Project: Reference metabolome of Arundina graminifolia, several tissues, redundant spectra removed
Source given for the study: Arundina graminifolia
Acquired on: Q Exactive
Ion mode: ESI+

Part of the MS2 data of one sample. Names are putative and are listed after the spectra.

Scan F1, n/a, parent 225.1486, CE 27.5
	55.0551; 7 (C4H7+)
	57.0708; 3
	59.0499; 7 (C3H7O+)
	67.0551; 20 (C5H7+)
	69.0706; 3 (C5H9+)
	81.0706; 4 (C6H9+)
	83.0497; 4 (C5H7O+)
	85.0654; 5 (C5H9O+)
	91.0547; 6 (C7H7+)
	93.0705; 8 (C7H9+)
	95.0861; 100 (C7H11+)
	97.1017; 4
	105.0703; 7 (C8H9+)
	107.0858; 7 (C8H11+)
	109.0654; 6 (C7H9O+)
	113.0600; 5
	119.0495; 4
	119.0859; 10 (C9H11+)
	121.1014; 7 (C9H13+)
	123.0808; 34 (C8H11O+)
	135.1172; 8 (C10H15+ (loss of C3H6O3))
	141.0911; 6 (C8H13O2+ (loss of C5H8O))
	149.0963; 11 (C10H13O+ (loss of C3H8O2))
	151.1482; 4
	161.1329; 7 (C12H17+ (loss of CH2O2 + H2O))
	165.1276; 4 (C11H17O+ (loss of C2H4O2))
	175.0392; 5
	189.1279; 5 (C13H17O+ (loss of 2 H2O))
	207.0653; 9
	207.1382; 9 (C13H19O2+ (loss of H2O))
	225.1478; 4 (precursor)
Scan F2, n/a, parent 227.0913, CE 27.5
	78.0472; 3
	79.0549; 3
	86.0971; 4
	91.0549; 9 (C7H7+)
	93.0704; 5 (C7H9+)
	95.0497; 5 (C6H7O+)
	99.0446; 5 (C5H7O2+)
	100.1126; 8
	103.0548; 8 (C8H7+)
	107.0497; 5 (C7H7O+)
	121.0651; 13 (C8H9O+)
	123.0443; 9 (C7H7O2+)
	131.0494; 8 (C9H7O+ (loss of C2H8O4))
	137.0599; 9 (C8H9O2+ (loss of C3H6O3))
	140.0469; 4
	149.0599; 16 (C9H9O2+ (loss of C2H6O3))
	159.0442; 4
	167.0705; 100 (C9H11O3+ (loss of C2H4O2))
	177.0549; 27 (C10H9O3+ (loss of CH6O2))
	209.0809; 10 (C11H13O4+ (loss of H2O))
Scan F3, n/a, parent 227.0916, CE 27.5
	55.0188; 6 (C3H3O+)
	65.0395; 8 (C5H5+)
	69.0706; 3
	73.0292; 38 (C3H5O2+)
	82.0419; 3
	84.0449; 3
	85.0292; 5 (C4H5O2+)
	86.0971; 26
	91.0548; 3
	95.0497; 5 (C6H7O+)
	110.0368; 4
	123.0445; 9 (C7H7O2+)
	125.0234; 3
	125.0602; 4
	140.0470; 50 (C7H8O3+•)
	153.0549; 4
	155.0704; 62 (C8H11O3+ (loss of C3H4O2))
	167.0707; 11 (C9H11O3+ (loss of C2H4O2))
	171.0658; 4
	177.0548; 3
	179.0702; 3
	181.0497; 100 (C9H9O4+ (loss of C2H6O))
	209.0813; 21 (C11H13O4+ (loss of H2O))
	227.0912; 14 (precursor)
Scan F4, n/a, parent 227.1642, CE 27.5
	55.0551; 21 (C4H7+)
	59.0500; 12 (C3H7O+)
	69.0343; 29 (C4H5O+)
	69.0709; 14 (C5H9+)
	71.0500; 16 (C4H7O+)
	73.0291; 11 (C3H5O2+)
	81.0705; 13 (C6H9+)
	83.0499; 27 (C5H7O+)
	85.0655; 10 (C5H9O+)
	86.0969; 11
	91.0550; 11 (C7H7+)
	93.0703; 26 (C7H9+)
	95.0497; 63 (C6H7O+)
	95.0862; 22 (C7H11+)
	97.0654; 15 (C6H9O+)
	99.0445; 11 (C5H7O2+)
	99.0810; 28 (C6H11O+)
	100.1126; 13
	107.0860; 33 (C8H11+)
	109.0654; 12 (C7H9O+)
	109.1017; 11 (C8H13+)
	121.1017; 20 (C9H13+)
	125.0963; 100 (C8H13O+)
	127.0757; 15 (C7H11O2+)
	133.1014; 27 (C10H13+ (loss of C3H10O3))
	139.1118; 10 (C9H15O+ (loss of C4H8O2))
	140.0470; 15
	149.0964; 25 (C10H13O+ (loss of C3H10O2))
	153.0911; 39 (C9H13O2+ (loss of C4H10O))
	155.0699; 13 (C8H11O3+ (loss of C5H12))
	163.1480; 12 (C12H19+ (loss of CH2O2 + H2O))
	173.1326; 13 (C13H17+ (loss of 3 H2O))
	181.0497; 30
	191.1433; 18 (C13H19O+ (loss of 2 H2O))
	209.1536; 45 (C13H21O2+ (loss of H2O))
	227.1637; 49 (precursor)
Scan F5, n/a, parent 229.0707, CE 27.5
	53.0395; 9 (C4H5+)
	67.0550; 5 (C5H7+)
	69.0342; 4 (C4H5O+)
	71.0499; 5 (C4H7O+)
	81.0342; 100 (C5H5O+)
	85.0290; 5 (C4H5O2+)
	95.0860; 4
	97.0291; 7 (C5H5O2+)
	99.0446; 12 (C5H7O2+)
	109.0289; 37 (C6H5O2+)
	109.1018; 3
	127.0393; 58 (C6H7O3+)
	187.0596; 3
	229.0702; 9 (precursor)
Scan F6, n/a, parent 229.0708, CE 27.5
	53.0395; 7 (C4H5+)
	67.0551; 3
	69.0344; 3
	71.0499; 6 (C4H7O+)
	81.0342; 100 (C5H5O+)
	85.0292; 4 (C4H5O2+)
	97.0290; 9 (C5H5O2+)
	99.0446; 16 (C5H7O2+)
	105.0704; 5 (C8H9+)
	109.0289; 37 (C6H5O2+)
	127.0393; 58 (C6H7O3+)
	229.0689; 8 (precursor)
Scan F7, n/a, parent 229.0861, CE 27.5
	55.0187; 2 (C3H3O+)
	67.0551; 2 (C5H7+)
	68.9980; 3 (C3HO2+)
	81.0342; 4 (C5H5O+)
	81.0704; 2
	98.9760; 1
	109.0288; 3 (C6H5O2+)
	127.0393; 5 (C6H7O3+)
	141.0699; 7 (C11H9+ (loss of C3H4O3))
	145.0655; 2 (C10H9O+ (loss of C4H4O2))
	153.0700; 5 (C12H9+ (loss of C2H4O3))
	155.0857; 10 (C12H11+ (loss of C2H2O3))
	159.0806; 2 (C11H11O+ (loss of C3H2O2))
	161.0960; 3
	165.0701; 17 (C13H9+ (loss of CH2O2 + H2O))
	168.0567; 3
	183.0806; 35 (C13H11O+ (loss of CH2O2))
	187.0757; 2
	193.0621; 3
	201.0909; 5 (C13H13O2+ (loss of CO))
	211.0756; 46 (C14H11O2+ (loss of H2O))
	212.0796; 2
	214.0624; 2
	229.0861; 100 (precursor)
Scan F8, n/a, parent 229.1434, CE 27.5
	55.0551; 10 (C4H7+)
	57.0344; 18 (C3H5O+)
	59.0500; 5 (C3H7O+)
	67.0551; 100 (C5H7+)
	69.0343; 4
	71.0498; 4 (C4H7O+)
	81.0706; 15 (C6H9+)
	83.0862; 7 (C6H11+)
	91.0548; 10 (C7H7+)
	93.0704; 7 (C7H9+)
	95.0861; 10 (C7H11+)
	109.1016; 85 (C8H13+)
	111.0806; 3
	119.0857; 13 (C9H11+)
	137.0962; 12 (C9H13O+ (loss of C3H8O3))
	155.1067; 6 (C9H15O2+ (loss of C3H6O2))
	173.1175; 22 (C9H17O3+ (loss of C3H4O))
	229.1431; 29 (precursor)
Scan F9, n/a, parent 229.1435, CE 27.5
	55.0551; 10 (C4H7+)
	57.0344; 16 (C3H5O+)
	59.0500; 5 (C3H7O+)
	67.0551; 100 (C5H7+)
	69.0707; 3
	71.0500; 4
	81.0706; 15 (C6H9+)
	83.0862; 7 (C6H11+)
	85.0655; 4 (C5H9O+)
	91.0550; 5 (C7H7+)
	93.0705; 5 (C7H9+)
	95.0861; 7 (C7H11+)
	109.1016; 78 (C8H13+)
	111.0808; 4
	119.0858; 7 (C9H11+)
	137.0963; 4 (C9H13O+ (loss of C3H8O3))
	155.1066; 6 (C9H15O2+ (loss of C3H6O2))
	159.1167; 3
	173.1179; 20 (C9H17O3+ (loss of C3H4O))
	173.1331; 5
	229.1431; 22 (precursor)
Scan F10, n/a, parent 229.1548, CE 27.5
	55.0551; 9 (C4H7+)
	56.0502; 4
	69.0705; 3
	70.0660; 9 (C4H8N+)
	72.0816; 7 (C4H10N+)
	81.0340; 3
	83.0610; 5 (C4H7N2+)
	83.0863; 22 (C6H11+)
	84.0451; 88 (C4H6NO+)
	84.0814; 4
	85.0291; 6 (C4H5O2+)
	86.0971; 14 (C5H12N+)
	100.1126; 100 (C6H14N+)
	102.0555; 6 (C4H8NO2+)
	116.0710; 5 (C5H10NO2+)
	129.1021; 3
	130.0501; 56 (C5H8NO3+ (loss of C6H13N))
	183.1494; 19 (C10H19N2O+ (loss of CH2O2))
	201.1233; 5 (C9H17N2O3+ (loss of C2H4))
	212.1282; 58 (C11H18NO3+ (loss of NH3))
	229.1549; 47 (precursor)
Scan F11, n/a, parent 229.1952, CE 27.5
	55.0551; 4 (C4H7+)
	67.0551; 18 (C5H7+)
	69.0705; 4 (C5H9+)
	70.0660; 2
	79.0550; 4 (C6H7+)
	81.0704; 8 (C6H9+)
	83.0861; 2 (C6H11+)
	91.0544; 5 (C7H7+)
	93.0705; 7 (C7H9+)
	95.0863; 7 (C7H11+)
	98.0607; 2
	105.0704; 9 (C8H9+)
	107.0860; 7 (C8H11+)
	109.1017; 15 (C8H13+)
	117.0703; 4 (C9H9+)
	119.0857; 10 (C9H11+)
	121.1014; 8 (C9H13+)
	123.1171; 2 (C9H15+)
	129.0705; 2 (C10H9+)
	131.0856; 15 (C10H11+ (loss of C7H14))
	133.1015; 7 (C10H13+ (loss of C7H12))
	135.1167; 2 (C10H15+ (loss of C7H10))
	143.0856; 2 (C11H11+ (loss of C6H14))
	144.0937; 6 (C11H12+•)
	145.1013; 17 (C11H13+ (loss of C6H12))
	147.1172; 7 (C11H15+ (loss of C6H10))
	159.1171; 37 (C12H15+ (loss of C5H10))
	171.1174; 4 (C13H15+ (loss of C4H10))
	173.1326; 27 (C13H17+ (loss of C4H8))
	185.1322; 3 (C14H17+ (loss of C3H8))
	186.1407; 12 (C14H18+•)
	187.1479; 8 (C14H19+ (loss of C3H6))
	199.1473; 6
	201.1631; 2
	214.1724; 3
	229.1953; 100 (precursor)
Scan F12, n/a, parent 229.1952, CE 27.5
	55.0550; 6 (C4H7+)
	57.0344; 7
	57.0707; 5 (C4H9+)
	67.0551; 34 (C5H7+)
	69.0706; 6 (C5H9+)
	79.0548; 4 (C6H7+)
	81.0706; 7 (C6H9+)
	91.0548; 7 (C7H7+)
	93.0704; 6 (C7H9+)
	95.0860; 4 (C7H11+)
	105.0704; 20 (C8H9+)
	107.0857; 4 (C8H11+)
	109.1016; 26 (C8H13+)
	117.0701; 6 (C9H9+)
	119.0859; 14 (C9H11+)
	121.1015; 13 (C9H13+)
	131.0858; 64 (C10H11+ (loss of C7H14))
	133.1012; 10 (C10H13+ (loss of C7H12))
	144.0934; 3
	145.1014; 55 (C11H13+ (loss of C6H12))
	147.1170; 6 (C11H15+ (loss of C6H10))
	159.1169; 34 (C12H15+ (loss of C5H10))
	173.1327; 100 (C13H17+ (loss of C4H8))
	187.1488; 10 (C14H19+ (loss of C3H6))
	229.1952; 66 (precursor)
Scan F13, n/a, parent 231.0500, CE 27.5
	53.0395; 9 (C4H5+)
	57.0344; 5 (C3H5O+)
	68.9979; 6 (C3HO2+)
	69.0343; 100 (C4H5O+)
	71.0500; 11 (C4H7O+)
	81.0342; 45 (C5H5O+)
	85.0291; 42 (C4H5O2+)
	87.0082; 18 (C3H3O3+)
	91.0548; 10 (C7H7+)
	93.0704; 4
	97.0290; 18 (C5H5O2+)
	99.0446; 21 (C5H7O2+)
	105.0703; 7
	107.0861; 5
	109.0288; 21 (C6H5O2+)
	115.0545; 8
	117.0699; 4
	119.0860; 8
	127.0392; 36 (C6H7O3+)
	129.0702; 4
	131.0854; 9
	132.0573; 12
	143.0492; 7
	143.0857; 4
	144.0571; 10
	145.0650; 12
	145.1014; 5
	147.0802; 5
	160.0520; 28
	161.0598; 5
	171.0443; 19
	171.0569; 5
	171.1172; 5
	173.0599; 19
	175.0755; 11
	203.0702; 19
Scan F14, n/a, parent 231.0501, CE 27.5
	53.0395; 7 (C4H5+)
	57.0344; 4
	68.9981; 5 (C3HO2+)
	69.0344; 100 (C4H5O+)
	71.0500; 9 (C4H7O+)
	81.0343; 44 (C5H5O+)
	85.0291; 43 (C4H5O2+)
	87.0084; 19 (C3H3O3+)
	97.0291; 18 (C5H5O2+)
	99.0446; 19 (C5H7O2+)
	105.0704; 4
	109.0289; 17 (C6H5O2+)
	127.0393; 27 (C6H7O3+)
	143.0856; 4
	145.1012; 5
	157.1014; 3
	171.1170; 4
Scan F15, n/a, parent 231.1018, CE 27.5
	55.0186; 1 (C3H3O+)
	69.0344; 2 (C4H5O+)
	81.0341; 1 (C5H5O+)
	81.0704; 1 (C6H9+)
	85.0291; 1 (C4H5O2+)
	91.0547; 1 (C7H7+)
	105.0703; 1 (C8H9+)
	115.0545; 1 (C9H7+)
	119.0856; 1 (C9H11+)
	127.0392; 1 (C6H7O3+)
	128.0623; 1
	129.0700; 1 (C10H9+)
	131.0858; 1 (C10H11+)
	133.1011; 1 (C10H13+ (loss of C4H2O3))
	137.0596; 1 (C8H9O2+ (loss of C6H6O))
	143.0853; 1 (C11H11+ (loss of C3H4O3))
	145.1015; 1 (C11H13+ (loss of C3H2O3))
	147.0439; 1 (C9H7O2+ (loss of C5H8O))
	153.0698; 1 (C12H9+ (loss of C2H6O3))
	157.1009; 1 (C12H13+ (loss of C2H2O3))
	160.0521; 1
	161.0597; 1 (C10H9O2+ (loss of C4H6O))
	170.0729; 1
	171.0804; 1 (C12H11O+ (loss of C2H4O2))
	173.0601; 2 (C11H9O2+ (loss of C3H6O))
	175.0751; 1 (C11H11O2+ (loss of C3H4O))
	181.0645; 1 (C13H9O+ (loss of CH6O2))
	187.0752; 2 (C12H11O2+ (loss of C2H4O))
	188.0831; 2 (C12H12O2+•)
	197.0605; 1 (C13H9O2+ (loss of CH6O))
	198.0679; 4 (C13H10O2+•)
	199.0761; 2 (C13H11O2+ (loss of CH4O))
	203.1070; 1 (C13H15O2+ (loss of CO))
	215.0701; 2 (C13H11O3+ (loss of CH4))
	216.0782; 11 (C13H12O3+•)
	231.1017; 100 (precursor)
Scan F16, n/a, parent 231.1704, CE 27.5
	55.0551; 11 (C4H7+)
	72.0816; 100 (C4H10N+)
	86.0971; 5 (C5H12N+)
	132.1021; 4
Scan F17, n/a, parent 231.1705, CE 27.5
	55.0551; 11 (C4H7+)
	72.0816; 100 (C4H10N+)
	86.0971; 6 (C5H12N+)
Scan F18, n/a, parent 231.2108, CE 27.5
	55.0551; 8 (C4H7+)
	57.0707; 3 (C4H9+)
	67.0550; 16 (C5H7+)
	69.0707; 12 (C5H9+)
	79.0550; 7 (C6H7+)
	81.0706; 28 (C6H9+)
	83.0861; 6 (C6H11+)
	91.0548; 9 (C7H7+)
	93.0705; 16 (C7H9+)
	95.0861; 34 (C7H11+)
	97.1015; 3 (C7H13+)
	105.0703; 25 (C8H9+)
	107.0609; 2
	107.0860; 21 (C8H11+)
	109.1016; 29 (C8H13+)
	110.0714; 2
	119.0858; 25 (C9H11+)
	121.0659; 1
	121.1014; 28 (C9H13+)
	123.1171; 23 (C9H15+)
	133.1013; 15 (C10H13+ (loss of C7H14))
	135.1169; 22 (C10H15+ (loss of C7H12))
	137.1325; 5 (C10H17+ (loss of C7H10))
	145.1013; 2 (C11H13+ (loss of C6H14))
	147.1169; 13 (C11H15+ (loss of C6H12))
	148.0872; 2
	149.0823; 2
	149.1325; 14 (C11H17+ (loss of C6H10))
	159.1171; 2 (C12H15+ (loss of C5H12))
	161.1327; 42 (C12H17+ (loss of C5H10))
	163.1480; 3 (C12H19+ (loss of C5H8))
	173.1330; 3 (C13H17+ (loss of C4H10))
	174.1271; 2
	175.1483; 36 (C13H19+ (loss of C4H8))
	189.1635; 9 (C14H21+ (loss of C3H6))
	231.2108; 100 (precursor)

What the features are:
F1 (225.1486): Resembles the [M+H-H2O]+ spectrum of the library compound (CC(=O)CCCCC(=O)CCCCC(=O)O, m/z 211.1329); the precursor differs by +CH2. Ion formula C13H21O3+. The scaffold is a hypothesis.
F2 (227.0913): The ion is C11H15O5+.
F3 (227.0916): Ion C11H15O5+; neutral C11H14O5, RDBE 5; structure open.
F4 (227.1642): The ion is best explained as C13H23O3+.
F5 (229.0707): The ion is C10H13O6+.
F6 (229.0708): The ion is C10H13O6+.
F7 (229.0861): Ion C14H13O3+, likely [M+H]+ of C14H12O3; structure open.
F8 (229.1434): Ion C12H21O4+, likely [M+H]+ of C12H20O4; structure open.
F9 (229.1435): Ion C12H21O4+, likely [M+H]+ of C12H20O4; structure open.
F10 (229.1548): Ion C11H21N2O3+, likely [M+H]+ of C11H20N2O3; structure open. Class: Carboxylic acids and derivatives.
Possible structures for C11H20N2O3 [M+H]+ (probability): 2-amino-5-(cyclohexylamino)-5-oxopentanoic acid, NC(CCC(=O)NC1CCCCC1)C(=O)O: 0.49 | other: 0.51
F11 (229.1952): The ion is C17H25+.
F12 (229.1952): The ion is C17H25+.
F13 (231.0500): The ion is C9H11O7+.
Possible structures (probability): O=C(O)CC(=O)OCC1OC(O)C(O)C(O)C1O as [M+H-2H2O]+: 0.44 | O=C1CC(=O)OC2C(O)C(O)OC(CO1)C2O as [M+H-H2O]+: 0.05 | other: 0.51
F14 (231.0501): The ion is C9H11O7+.
Possible structures (probability): O=C(O)CC(=O)OCC1OC(O)C(O)C(O)C1O as [M+H-2H2O]+: 0.44 | O=C1CC(=O)OC2C(O)C(O)OC(CO1)C2O as [M+H-H2O]+: 0.05 | other: 0.51
F15 (231.1018): The ion is C14H15O3+.
F16 (231.1704): Ion C11H23N2O3+, likely [M+H]+ of C11H22N2O3; structure open. Class: Carboxylic acids and derivatives.
Possible structures for C11H22N2O3 [M+H]+ (probability): Valylleucine, CC(C)CC(NC(=O)C(N)C(C)C)C(=O)O: 0.08 | ValylIsoleucine, CCC(C)C(NC(=O)C(N)C(C)C)C(=O)O: 0.05 | other: 0.87
F17 (231.1705): Ion C11H23N2O3+, likely [M+H]+ of C11H22N2O3; structure open. Class: Carboxylic acids and derivatives.
Possible structures for C11H22N2O3 [M+H]+ (probability): Valylleucine, CC(C)CC(NC(=O)C(N)C(C)C)C(=O)O: 0.08 | ValylIsoleucine, CCC(C)C(NC(=O)C(N)C(C)C)C(=O)O: 0.05 | other: 0.87
F18 (231.2108): The ion is C17H27+.
